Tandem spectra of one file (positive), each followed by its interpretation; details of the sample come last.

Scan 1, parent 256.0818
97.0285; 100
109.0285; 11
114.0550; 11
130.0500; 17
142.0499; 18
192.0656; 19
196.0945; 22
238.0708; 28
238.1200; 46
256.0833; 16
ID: Composition C11H14NO6+; not identified further. RT = 0.7 min.
Annotated peaks: m/z 256.0833 precursor; m/z 238.0708 C11H12NO5+ (loss of H2O); m/z 192.0656 C10H10NO3+ (loss of CH2O2 + H2O); m/z 142.0499 C6H8NO3+; m/z 130.0500 C5H8NO3+; m/z 114.0550 C5H8NO2+; m/z 109.0285 C6H5O2+; m/z 97.0285 C5H5O2+

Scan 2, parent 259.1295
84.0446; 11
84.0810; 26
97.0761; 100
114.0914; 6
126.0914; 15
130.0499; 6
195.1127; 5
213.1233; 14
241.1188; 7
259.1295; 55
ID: Composition C11H19N2O5+; not identified further. RT = 0.7 min.
Annotated peaks: m/z 259.1295 precursor; m/z 241.1188 C11H17N2O4+ (loss of H2O); m/z 213.1233 C10H17N2O3+ (loss of CH2O2); m/z 195.1127 C10H15N2O2+ (loss of CH2O2 + H2O); m/z 130.0499 C5H8NO3+; m/z 126.0914 C7H12NO+; m/z 114.0914 C6H12NO+; m/z 97.0761 C5H9N2+; m/z 84.0810 C5H10N+; m/z 84.0446 C4H6NO+

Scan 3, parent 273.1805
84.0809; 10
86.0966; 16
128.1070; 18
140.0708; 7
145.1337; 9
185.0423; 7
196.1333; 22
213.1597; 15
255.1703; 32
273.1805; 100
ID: Likely formula C13H24N2O4 ([M+H]+, ion C13H25N2O4+). RT = 1.5 min.
Chance of each structure for C13H24N2O4 [M+H]+: CC(=O)NCCCCCNC(=O)CCCCC(=O)O (in silico), p=19%; not listed, p=81%
Annotated peaks: m/z 273.1805 precursor; m/z 255.1703 C13H23N2O3+ (loss of H2O); m/z 213.1597 C11H21N2O2+ (loss of C2H4O2); m/z 196.1333 C11H18NO2+ (loss of C2H7NO2); m/z 145.1337 C7H17N2O+; m/z 140.0708 C7H10NO2+; m/z 128.1070 C7H14NO+; m/z 86.0966 C5H12N+; m/z 84.0809 C5H10N+

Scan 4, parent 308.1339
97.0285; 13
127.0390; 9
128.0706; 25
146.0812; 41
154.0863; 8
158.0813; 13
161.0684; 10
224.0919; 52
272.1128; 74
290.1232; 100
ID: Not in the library, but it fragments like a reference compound (O=CC(NC(CCC(=O)O)C(=O)O)C(O)C(O)C(O)CO) offset by -1.9793 = +CH2 -O. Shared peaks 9, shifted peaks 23. Likely C12H21NO8, observed as [M+H]+. The scaffold is a hypothesis. RT = 0.5 min.
Annotated peaks: m/z 290.1232 C12H20NO7+ (loss of H2O); m/z 272.1128 C12H18NO6+ (loss of 2 H2O); m/z 224.0919 C11H14NO4+ (loss of CH8O4); m/z 154.0863 C8H12NO2+; m/z 146.0812 C6H12NO3+; m/z 128.0706 C6H10NO2+; m/z 127.0390 C6H7O3+; m/z 97.0285 C5H5O2+

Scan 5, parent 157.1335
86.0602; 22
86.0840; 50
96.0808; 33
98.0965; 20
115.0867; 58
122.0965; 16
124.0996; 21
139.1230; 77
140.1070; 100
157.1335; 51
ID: Likely formula C8H16N2O ([M+H]+, ion C8H17N2O+). RT = 1.1 min.
Annotated peaks: m/z 157.1335 precursor; m/z 140.1070 C8H14NO+ (loss of NH3); m/z 139.1230 C8H15N2+ (loss of H2O); m/z 122.0965 C8H12N+ (loss of H2O + NH3); m/z 115.0867 C5H11N2O+ (loss of C3H6); m/z 98.0965 C6H12N+ (loss of C2H5NO); m/z 96.0808 C6H10N+ (loss of C2H7NO); m/z 86.0602 C4H8NO+ (loss of C4H9N)

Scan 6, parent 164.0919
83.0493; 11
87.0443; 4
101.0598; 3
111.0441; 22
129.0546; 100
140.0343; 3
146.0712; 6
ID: Composition C6H14NO4+; not identified further. RT = 1.1 min.
Annotated peaks: m/z 129.0546 C6H9O3+ (loss of H2O + NH3); m/z 111.0441 C6H7O2+ (loss of 2 H2O + NH3); m/z 87.0443 C4H7O2+ (loss of C2H7NO2); m/z 83.0493 C5H7O+ (loss of CH7NO3)

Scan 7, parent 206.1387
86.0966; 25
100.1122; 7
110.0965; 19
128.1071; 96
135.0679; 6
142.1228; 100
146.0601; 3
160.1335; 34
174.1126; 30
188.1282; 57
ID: Likely formula C9H19NO4 ([M+H]+, ion C9H20NO4+). Class: Carboxylic acids and derivatives. RT = 1.1 min.
Chance of each structure for C9H19NO4 [M+H]+: CC(C)CC(NC(C)C(O)O)C(=O)O, p=24%; not listed, p=76%
Annotated peaks: m/z 188.1282 C9H18NO3+ (loss of H2O); m/z 174.1126 C8H16NO3+ (loss of CH4O); m/z 160.1335 C8H18NO2+ (loss of CH2O2); m/z 142.1228 C8H16NO+ (loss of CH2O2 + H2O); m/z 128.1071 C7H14NO+ (loss of C2H6O3); m/z 110.0965 C7H12N+ (loss of C2H8O4); m/z 100.1122 C6H14N+; m/z 86.0966 C5H12N+

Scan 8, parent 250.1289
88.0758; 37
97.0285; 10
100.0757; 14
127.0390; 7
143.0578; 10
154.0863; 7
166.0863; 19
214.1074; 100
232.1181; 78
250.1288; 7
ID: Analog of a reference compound (CC(O)CNC(C=O)C(O)C(O)C(O)CO); mass difference +12.0000, +C. (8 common, 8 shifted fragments) Ion C10H20NO6+, neutral C10H19NO6. The link is tentative. RT = 0.5 min.
Annotated peaks: m/z 250.1288 precursor; m/z 232.1181 C10H18NO5+ (loss of H2O); m/z 214.1074 C10H16NO4+ (loss of 2 H2O); m/z 166.0863 C9H12NO2+ (loss of CH8O4); m/z 154.0863 C8H12NO2+ (loss of C2H8O4); m/z 127.0390 C6H7O3+; m/z 100.0757 C5H10NO+; m/z 97.0285 C5H5O2+; m/z 88.0758 C4H10NO+

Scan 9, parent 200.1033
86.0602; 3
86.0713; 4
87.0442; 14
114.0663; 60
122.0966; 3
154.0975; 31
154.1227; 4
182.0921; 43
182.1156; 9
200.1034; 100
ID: Likely formula C8H13N3O3 ([M+H]+, ion C8H14N3O3+). Class: Carboxylic acids and derivatives. RT = 0.9 min.
Chance of each structure for C8H13N3O3 [M+H]+: 4-(2-imino-3-methyl-5-oxoimidazolidin-1-yl)butanoic acid, CN1CC(=O)N(CCCC(=O)O)C1=N, p=41%; CN1CC(=O)NC1=NCCCC(=O)O (in silico), p=5%; not listed, p=54%
Annotated peaks: m/z 200.1034 precursor; m/z 182.0921 C8H12N3O2+ (loss of H2O); m/z 154.0975 C7H12N3O+ (loss of CH2O2); m/z 114.0663 C4H8N3O+ (loss of C4H6O2); m/z 87.0442 C4H7O2+; m/z 86.0713 C3H8N3+; m/z 86.0602 C4H8NO+

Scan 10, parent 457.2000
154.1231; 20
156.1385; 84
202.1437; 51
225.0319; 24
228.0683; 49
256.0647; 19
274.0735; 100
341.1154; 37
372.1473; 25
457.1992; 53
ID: Unknown. RT = 1.3 min

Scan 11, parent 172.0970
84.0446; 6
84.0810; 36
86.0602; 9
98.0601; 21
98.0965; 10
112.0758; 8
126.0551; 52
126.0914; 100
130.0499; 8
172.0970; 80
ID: Composition C8H14NO3+; not identified further. Class: Carboxylic acids and derivatives. RT = 0.6 min.
Annotated peaks: m/z 172.0970 precursor; m/z 130.0499 C5H8NO3+ (loss of C3H6); m/z 126.0914 C7H12NO+ (loss of CH2O2); m/z 126.0551 C6H8NO2+ (loss of C2H6O); m/z 112.0758 C6H10NO+ (loss of C2H4O2); m/z 98.0965 C6H12N+ (loss of C2H2O3); m/z 98.0601 C5H8NO+ (loss of C3H6O2); m/z 86.0602 C4H8NO+ (loss of C4H6O2); m/z 84.0810 C5H10N+ (loss of C3H4O3); m/z 84.0446 C4H6NO+ (loss of C4H8O2)

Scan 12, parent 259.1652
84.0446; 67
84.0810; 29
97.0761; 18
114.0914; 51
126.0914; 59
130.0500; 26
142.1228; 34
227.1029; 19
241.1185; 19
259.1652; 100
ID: Likely formula C12H22N2O4 ([M+H]+, ion C12H23N2O4+). RT = 0.9 min.
Annotated peaks: m/z 259.1652 precursor; m/z 142.1228 C8H16NO+; m/z 130.0500 C5H8NO3+; m/z 126.0914 C7H12NO+; m/z 114.0914 C6H12NO+; m/z 97.0761 C5H9N2+; m/z 84.0810 C5H10N+; m/z 84.0446 C4H6NO+

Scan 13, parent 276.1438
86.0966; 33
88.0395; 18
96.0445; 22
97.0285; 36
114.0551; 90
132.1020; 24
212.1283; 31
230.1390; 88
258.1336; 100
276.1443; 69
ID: Composition C12H22NO6+; not identified further. Class: Carboxylic acids and derivatives. RT = 1.1 min.
Annotated peaks: m/z 276.1443 precursor; m/z 258.1336 C12H20NO5+ (loss of H2O); m/z 230.1390 C11H20NO4+ (loss of CH2O2); m/z 212.1283 C11H18NO3+ (loss of CH2O2 + H2O); m/z 132.1020 C6H14NO2+; m/z 114.0551 C5H8NO2+; m/z 97.0285 C5H5O2+; m/z 96.0445 C5H6NO+; m/z 88.0395 C3H6NO2+; m/z 86.0966 C5H12N+

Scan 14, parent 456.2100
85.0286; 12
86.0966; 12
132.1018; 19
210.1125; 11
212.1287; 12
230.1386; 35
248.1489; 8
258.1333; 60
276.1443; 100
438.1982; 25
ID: Likely formula C18H33NO12 ([M+H]+, ion C18H34NO12+). RT = 1.1 min.
Chance of each structure for C18H33NO12 [M+H]+: CC(C)CC(NCC1(O)OCC(O)C(OC2OC(CO)C(O)C(O)C2O)C1O)C(=O)O, p=12%; CC(C)CC(NCC1(O)OC(CO)C(OC2OC(CO)C(O)C(O)C2O)C1O)C(=O)O, p=12%; not listed, p=76%
Annotated peaks: m/z 438.1982 C18H32NO11+ (loss of H2O); m/z 276.1443 C12H22NO6+; m/z 258.1333 C12H20NO5+; m/z 248.1489 C11H22NO5+; m/z 230.1386 C11H20NO4+; m/z 212.1287 C11H18NO3+; m/z 210.1125 C11H16NO3+; m/z 132.1018 C6H14NO2+; m/z 86.0966 C5H12N+; m/z 85.0286 C4H5O2+

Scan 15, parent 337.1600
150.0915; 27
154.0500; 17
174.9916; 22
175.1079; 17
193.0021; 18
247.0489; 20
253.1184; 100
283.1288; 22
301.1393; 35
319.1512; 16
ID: Likely formula C13H24N2O8 ([M+H]+, ion C13H25N2O8+). RT = 0.7 min.
Annotated peaks: m/z 319.1512 C13H23N2O7+ (loss of H2O); m/z 301.1393 C13H21N2O6+ (loss of 2 H2O); m/z 283.1288 C13H19N2O5+ (loss of 3 H2O); m/z 253.1184 C12H17N2O4+ (loss of CH8O4); m/z 175.1079 C7H15N2O3+; m/z 154.0500 C7H8NO3+; m/z 150.0915 C9H12NO+

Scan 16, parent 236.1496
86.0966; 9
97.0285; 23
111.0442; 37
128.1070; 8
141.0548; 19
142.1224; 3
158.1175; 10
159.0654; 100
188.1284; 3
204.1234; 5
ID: Composition C10H22NO5+; not identified further. RT = 1.8 min.
Annotated peaks: m/z 204.1234 C9H18NO4+ (loss of CH4O); m/z 159.0654 C7H11O4+ (loss of C3H11NO); m/z 158.1175 C8H16NO2+ (loss of C2H6O3); m/z 141.0548 C7H9O3+ (loss of C3H13NO2); m/z 128.1070 C7H14NO+; m/z 111.0442 C6H7O2+; m/z 97.0285 C5H5O2+; m/z 86.0966 C5H12N+

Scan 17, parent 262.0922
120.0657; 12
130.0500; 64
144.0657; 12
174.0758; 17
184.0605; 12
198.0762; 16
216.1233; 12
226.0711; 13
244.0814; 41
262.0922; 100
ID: Composition C10H16NO7+; not identified further. Class: Carboxylic acids and derivatives. RT = 1.0 min.
Annotated peaks: m/z 262.0922 precursor; m/z 244.0814 C10H14NO6+ (loss of H2O); m/z 226.0711 C10H12NO5+ (loss of 2 H2O); m/z 198.0762 C9H12NO4+ (loss of CH2O2 + H2O); m/z 184.0605 C8H10NO4+ (loss of C2H6O3); m/z 174.0758 C7H12NO4+ (loss of C3H4O3); m/z 144.0657 C6H10NO3+; m/z 130.0500 C5H8NO3+; m/z 120.0657 C4H10NO3+

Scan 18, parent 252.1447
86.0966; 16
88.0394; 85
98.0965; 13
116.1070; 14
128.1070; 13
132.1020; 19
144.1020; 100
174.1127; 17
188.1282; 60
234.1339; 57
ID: Likely formula C10H21NO6 ([M+H]+, ion C10H22NO6+). Class: Carboxylic acids and derivatives. RT = 0.7 min.
Annotated peaks: m/z 234.1339 C10H20NO5+ (loss of H2O); m/z 188.1282 C9H18NO3+ (loss of CH2O2 + H2O); m/z 174.1127 C8H16NO3+ (loss of C2H6O3); m/z 144.1020 C7H14NO2+; m/z 132.1020 C6H14NO2+; m/z 128.1070 C7H14NO+; m/z 116.1070 C6H14NO+; m/z 98.0965 C6H12N+; m/z 88.0394 C3H6NO2+; m/z 86.0966 C5H12N+

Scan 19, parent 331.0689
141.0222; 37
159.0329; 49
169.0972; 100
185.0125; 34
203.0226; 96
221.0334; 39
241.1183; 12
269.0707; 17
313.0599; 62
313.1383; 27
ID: No annotation. RT = 1.2 min

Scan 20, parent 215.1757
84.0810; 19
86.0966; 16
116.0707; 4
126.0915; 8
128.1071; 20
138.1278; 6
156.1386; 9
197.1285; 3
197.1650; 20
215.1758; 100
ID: Likely formula C11H22N2O2 ([M+H]+, ion C11H23N2O2+). Class: Carboxylic acids and derivatives. RT = 1.4 min.
Chance of each structure for C11H22N2O2 [M+H]+: CCCC(=O)NCCCCCNC(C)=O (in silico), p=9%; CC(=O)NCCCCCNC(C)C(C)=O (in silico), p=3%; not listed, p=88%
Annotated peaks: m/z 215.1758 precursor; m/z 197.1650 C11H21N2O+ (loss of H2O); m/z 156.1386 C9H18NO+ (loss of C2H5NO); m/z 138.1278 C9H16N+ (loss of C2H7NO2); m/z 128.1071 C7H14NO+ (loss of C4H9NO); m/z 126.0915 C7H12NO+ (loss of C4H11NO); m/z 116.0707 C5H10NO2+ (loss of C6H13N); m/z 86.0966 C5H12N+; m/z 84.0810 C5H10N+

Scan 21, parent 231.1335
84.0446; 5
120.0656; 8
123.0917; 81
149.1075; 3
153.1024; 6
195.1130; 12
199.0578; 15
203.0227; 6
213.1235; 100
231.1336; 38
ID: Likely formula C10H18N2O4 ([M+H]+, ion C10H19N2O4+). RT = 0.9 min.
Annotated peaks: m/z 231.1336 precursor; m/z 213.1235 C10H17N2O3+ (loss of H2O); m/z 195.1130 C10H15N2O2+ (loss of 2 H2O); m/z 153.1024 C8H13N2O+ (loss of C2H6O3); m/z 123.0917 C7H11N2+; m/z 120.0656 C4H10NO3+; m/z 84.0446 C4H6NO+

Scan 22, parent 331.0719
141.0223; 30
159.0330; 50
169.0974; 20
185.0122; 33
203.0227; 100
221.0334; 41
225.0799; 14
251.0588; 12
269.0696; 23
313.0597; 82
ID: Not annotated. RT = 1.0 min

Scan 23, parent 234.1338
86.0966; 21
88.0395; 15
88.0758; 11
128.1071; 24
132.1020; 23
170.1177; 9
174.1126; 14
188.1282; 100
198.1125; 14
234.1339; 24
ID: Likely formula C10H19NO5 ([M+H]+, ion C10H20NO5+). Class: Carboxylic acids and derivatives. RT = 0.9 min.
Chance of each structure for C10H19NO5 [M+H]+: CC(C)CC(NCC(O)CC(=O)O)C(=O)O (in silico), p=16%; CC(C)CC(NCCC(O)C(=O)O)C(=O)O, p=11%; not listed, p=73%
Annotated peaks: m/z 234.1339 precursor; m/z 198.1125 C10H16NO3+ (loss of 2 H2O); m/z 188.1282 C9H18NO3+ (loss of CH2O2); m/z 174.1126 C8H16NO3+ (loss of C2H4O2); m/z 170.1177 C9H16NO2+ (loss of CH2O2 + H2O); m/z 132.1020 C6H14NO2+; m/z 128.1071 C7H14NO+; m/z 88.0758 C4H10NO+; m/z 88.0395 C3H6NO2+; m/z 86.0966 C5H12N+

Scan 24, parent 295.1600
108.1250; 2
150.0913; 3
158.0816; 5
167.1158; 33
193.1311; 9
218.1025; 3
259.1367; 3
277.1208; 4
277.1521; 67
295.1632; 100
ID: Unknown. RT = 2.0 min

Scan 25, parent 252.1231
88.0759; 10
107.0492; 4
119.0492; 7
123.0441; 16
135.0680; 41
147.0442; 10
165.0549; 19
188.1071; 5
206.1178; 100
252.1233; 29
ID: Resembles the [M+H]+ spectrum of a known compound (CC(CO)NC(Cc1ccc(O)cc1)C(=O)O, m/z 240.1230); the precursor differs by +C. (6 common, 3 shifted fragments) Ion C13H18NO4+, neutral C13H17NO4. The formula is firmer than the structure. RT = 1.4 min.
Annotated peaks: m/z 252.1233 precursor; m/z 206.1178 C12H16NO2+ (loss of CH2O2); m/z 188.1071 C12H14NO+ (loss of CH2O2 + H2O); m/z 165.0549 C9H9O3+ (loss of C4H9NO); m/z 147.0442 C9H7O2+; m/z 135.0680 C8H9NO+•; m/z 123.0441 C7H7O2+; m/z 119.0492 C8H7O+; m/z 88.0759 C4H10NO+

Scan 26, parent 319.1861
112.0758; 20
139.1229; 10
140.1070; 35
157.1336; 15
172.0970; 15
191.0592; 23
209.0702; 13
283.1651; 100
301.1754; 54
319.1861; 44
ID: Likely formula C14H26N2O6 ([M+H]+, ion C14H27N2O6+). RT = 1.0 min.
Annotated peaks: m/z 319.1861 precursor; m/z 301.1754 C14H25N2O5+ (loss of H2O); m/z 283.1651 C14H23N2O4+ (loss of 2 H2O); m/z 172.0970 C8H14NO3+; m/z 157.1336 C8H17N2O+; m/z 140.1070 C8H14NO+; m/z 139.1229 C8H15N2+; m/z 112.0758 C6H10NO+

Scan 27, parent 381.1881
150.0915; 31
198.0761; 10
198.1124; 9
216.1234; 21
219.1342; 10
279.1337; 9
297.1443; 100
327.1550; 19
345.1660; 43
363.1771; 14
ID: Likely formula C15H28N2O9 ([M+H]+, ion C15H29N2O9+). Class: Carboxylic acids and derivatives. RT = 0.6 min.
Annotated peaks: m/z 363.1771 C15H27N2O8+ (loss of H2O); m/z 345.1660 C15H25N2O7+ (loss of 2 H2O); m/z 327.1550 C15H23N2O6+ (loss of 3 H2O); m/z 297.1443 C14H21N2O5+ (loss of CH8O4); m/z 279.1337 C14H19N2O4+; m/z 219.1342 C9H19N2O4+; m/z 216.1234 C10H18NO4+; m/z 198.1124 C10H16NO3+; m/z 198.0761 C9H12NO4+; m/z 150.0915 C9H12NO+

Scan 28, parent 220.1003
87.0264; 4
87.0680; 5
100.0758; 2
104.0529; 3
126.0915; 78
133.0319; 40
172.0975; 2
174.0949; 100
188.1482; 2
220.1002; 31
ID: Likely formula C9H17NO3S ([M+H]+, ion C9H18NO3S+). Class: Carboxylic acids and derivatives. RT = 0.9 min.
Chance of each structure for C9H17NO3S [M+H]+: CSCCC(NC(C)C(C)=O)C(=O)O (in silico), p=17%; 4-methylsulfanyl-2-(2-oxobutylamino)butanoic acid, CCC(=O)CNC(CCSC)C(=O)O, p=5%; not listed, p=78%
Annotated peaks: m/z 220.1002 precursor; m/z 174.0949 C8H16NOS+ (loss of CH2O2); m/z 133.0319 C5H9O2S+ (loss of C4H9NO); m/z 126.0915 C7H12NO+ (loss of C2H6O2S)

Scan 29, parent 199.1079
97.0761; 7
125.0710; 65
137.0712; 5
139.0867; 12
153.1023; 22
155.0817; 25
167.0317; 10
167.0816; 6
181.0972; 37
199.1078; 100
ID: Composition C9H15N2O3+; not identified further. RT = 1.2 min.
Annotated peaks: m/z 199.1078 precursor; m/z 181.0972 C9H13N2O2+ (loss of H2O); m/z 167.0816 C8H11N2O2+ (loss of CH4O); m/z 155.0817 C7H11N2O2+ (loss of C2H4O); m/z 153.1023 C8H13N2O+ (loss of CH2O2); m/z 139.0867 C7H11N2O+ (loss of C2H4O2); m/z 137.0712 C7H9N2O+ (loss of C2H6O2); m/z 125.0710 C6H9N2O+ (loss of C3H6O2); m/z 97.0761 C5H9N2+

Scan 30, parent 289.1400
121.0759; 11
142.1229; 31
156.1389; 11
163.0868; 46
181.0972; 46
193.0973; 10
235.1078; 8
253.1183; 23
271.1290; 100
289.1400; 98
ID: Likely formula C12H20N2O6 ([M+H]+, ion C12H21N2O6+). RT = 0.9 min.
Annotated peaks: m/z 289.1400 precursor; m/z 271.1290 C12H19N2O5+ (loss of H2O); m/z 253.1183 C12H17N2O4+ (loss of 2 H2O); m/z 235.1078 C12H15N2O3+ (loss of 3 H2O); m/z 193.0973 C10H13N2O2+ (loss of C2H8O4); m/z 181.0972 C9H13N2O2+; m/z 163.0868 C9H11N2O+; m/z 156.1389 C9H18NO+; m/z 142.1229 C8H16NO+; m/z 121.0759 C7H9N2+

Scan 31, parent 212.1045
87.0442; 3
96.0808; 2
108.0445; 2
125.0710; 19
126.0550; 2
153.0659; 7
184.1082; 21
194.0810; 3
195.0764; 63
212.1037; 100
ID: Composition C9H14N3O3+; not identified further. Class: Carboxylic acids and derivatives. RT = 0.8 min.
Annotated peaks: m/z 212.1037 precursor; m/z 195.0764 C9H11N2O3+ (loss of NH3); m/z 184.1082 C8H14N3O2+ (loss of CO); m/z 153.0659 C7H9N2O2+ (loss of C2H5NO); m/z 125.0710 C6H9N2O+ (loss of C3H5NO2); m/z 87.0442 C4H7O2+

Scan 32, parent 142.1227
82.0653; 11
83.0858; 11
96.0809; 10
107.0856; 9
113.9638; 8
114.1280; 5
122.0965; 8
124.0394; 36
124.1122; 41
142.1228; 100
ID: Composition C8H16NO+; not identified further. RT = 0.6 min.
Annotated peaks: m/z 142.1228 precursor; m/z 124.1122 C8H14N+ (loss of H2O); m/z 114.1280 C7H16N+ (loss of CO); m/z 107.0856 C8H11+ (loss of H2O + NH3); m/z 96.0809 C6H10N+ (loss of C2H6O); m/z 83.0858 C6H11+ (loss of C2H5NO); m/z 82.0653 C5H8N+ (loss of C3H8O)

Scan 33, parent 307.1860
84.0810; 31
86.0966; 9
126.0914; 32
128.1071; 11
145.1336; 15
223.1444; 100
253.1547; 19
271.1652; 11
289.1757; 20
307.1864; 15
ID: Likely formula C13H26N2O6 ([M+H]+, ion C13H27N2O6+). Class: Organooxygen compounds. RT = 0.8 min.
Chance of each structure for C13H26N2O6 [M+H]+: CC(=O)NCCCCCNCC(=O)C(O)C(O)C(O)CO (in silico), p=18%; CC(=O)NCCCCCNCC1(O)OC(CO)C(O)C1O (in silico), p=3%; not listed, p=79%
Annotated peaks: m/z 307.1864 precursor; m/z 289.1757 C13H25N2O5+ (loss of H2O); m/z 271.1652 C13H23N2O4+ (loss of 2 H2O); m/z 253.1547 C13H21N2O3+ (loss of 3 H2O); m/z 223.1444 C12H19N2O2+ (loss of CH8O4); m/z 145.1336 C7H17N2O+; m/z 128.1071 C7H14NO+; m/z 126.0914 C7H12NO+; m/z 86.0966 C5H12N+; m/z 84.0810 C5H10N+

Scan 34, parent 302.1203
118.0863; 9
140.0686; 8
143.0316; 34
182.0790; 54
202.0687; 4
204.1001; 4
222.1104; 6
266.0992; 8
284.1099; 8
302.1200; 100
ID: Likely formula C11H21NO7 ([M+Na]+, ion C11H21NNaO7+). RT = 0.6 min.
Chance of each structure for C11H21NO7 [M+Na]+: CC(C)C(NC(C=O)C(O)C(O)C(O)CO)C(=O)O, p=13%; N-(1-deoxy-fructopyranos-1-yl)-valine betaine, CC(C)C(NCC1(O)OCC(O)C(O)C1O)C(=O)O, p=5%; not listed, p=82%
Annotated peaks: m/z 302.1200 precursor; m/z 284.1099 C11H19NNaO6+ (loss of H2O); m/z 222.1104 C10H17NNaO3+ (loss of CH4O4); m/z 202.0687 C6H13NNaO5+; m/z 182.0790 C7H13NNaO3+; m/z 143.0316 C4H8NaO4+; m/z 140.0686 C5H11NNaO2+; m/z 118.0863 C5H12NO2+

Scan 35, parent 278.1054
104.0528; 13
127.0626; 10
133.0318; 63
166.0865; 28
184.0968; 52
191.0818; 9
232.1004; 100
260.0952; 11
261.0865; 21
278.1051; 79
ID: Likely formula C11H19NO5S ([M+H]+, ion C11H20NO5S+). Class: Carboxylic acids and derivatives. RT = 1.9 min.
Annotated peaks: m/z 278.1051 precursor; m/z 260.0952 C11H18NO4S+ (loss of H2O); m/z 232.1004 C10H18NO3S+ (loss of CH2O2); m/z 184.0968 C9H14NO3+ (loss of C2H6O2S); m/z 166.0865 C9H12NO2+; m/z 133.0318 C5H9O2S+; m/z 104.0528 C4H10NS+

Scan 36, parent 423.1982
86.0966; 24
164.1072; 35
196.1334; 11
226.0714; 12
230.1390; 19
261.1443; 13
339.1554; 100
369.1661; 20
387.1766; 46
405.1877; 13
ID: Likely formula C17H30N2O10 ([M+H]+, ion C17H31N2O10+). Class: Carboxylic acids and derivatives. RT = 1.7 min.
Chance of each structure for C17H30N2O10 [M+H]+: CC(C)CC(NCC(=O)C(O)C(O)C(O)CO)C(=O)NC(CCC(=O)O)C(=O)O (in silico), p=14%; N-Fructosyl isoleucylglutamate, CCC(C)C(NCC1(O)OCC(O)C(O)C1O)C(=O)NC(CCC(=O)O)C(=O)O, p=5%; CCC(C)C(NCC(=O)C(O)C(O)C(O)CO)C(=O)NC(CCC(=O)O)C(=O)O (in silico), p=3%; not listed, p=78%
Annotated peaks: m/z 405.1877 C17H29N2O9+ (loss of H2O); m/z 387.1766 C17H27N2O8+ (loss of 2 H2O); m/z 369.1661 C17H25N2O7+ (loss of 3 H2O); m/z 339.1554 C16H23N2O6+ (loss of CH8O4); m/z 261.1443 C11H21N2O5+; m/z 230.1390 C11H20NO4+; m/z 226.0714 C10H12NO5+; m/z 196.1334 C11H18NO2+; m/z 164.1072 C10H14NO+; m/z 86.0966 C5H12N+

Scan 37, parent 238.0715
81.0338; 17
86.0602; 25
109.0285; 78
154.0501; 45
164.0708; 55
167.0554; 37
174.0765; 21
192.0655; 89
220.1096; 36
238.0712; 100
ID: Composition C11H12NO5+; not identified further. RT = 0.7 min.
Annotated peaks: m/z 238.0712 precursor; m/z 192.0655 C10H10NO3+ (loss of CH2O2); m/z 164.0708 C9H10NO2+ (loss of C2H2O3); m/z 154.0501 C7H8NO3+ (loss of C4H4O2); m/z 109.0285 C6H5O2+; m/z 86.0602 C4H8NO+; m/z 81.0338 C5H5O+

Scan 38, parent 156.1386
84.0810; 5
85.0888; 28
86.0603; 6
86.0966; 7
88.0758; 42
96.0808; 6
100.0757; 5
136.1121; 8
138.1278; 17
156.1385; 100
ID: Composition C9H18NO+; not identified further. Possibly formed in the source. RT = 1.1 min.
Annotated peaks: m/z 156.1385 precursor; m/z 138.1278 C9H16N+ (loss of H2O); m/z 100.0757 C5H10NO+ (loss of C4H8); m/z 96.0808 C6H10N+ (loss of C3H8O); m/z 88.0758 C4H10NO+ (loss of C5H8); m/z 86.0966 C5H12N+ (loss of C4H6O); m/z 86.0603 C4H8NO+ (loss of C5H10); m/z 84.0810 C5H10N+ (loss of C4H8O)

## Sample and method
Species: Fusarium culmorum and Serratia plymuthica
Instrument: Q-Exactive
Preparation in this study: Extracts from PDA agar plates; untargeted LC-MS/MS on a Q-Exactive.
Treatment: co-culture interaction zone
Medium: PDA agar
Data set: Fusarium - Serratia Interaction
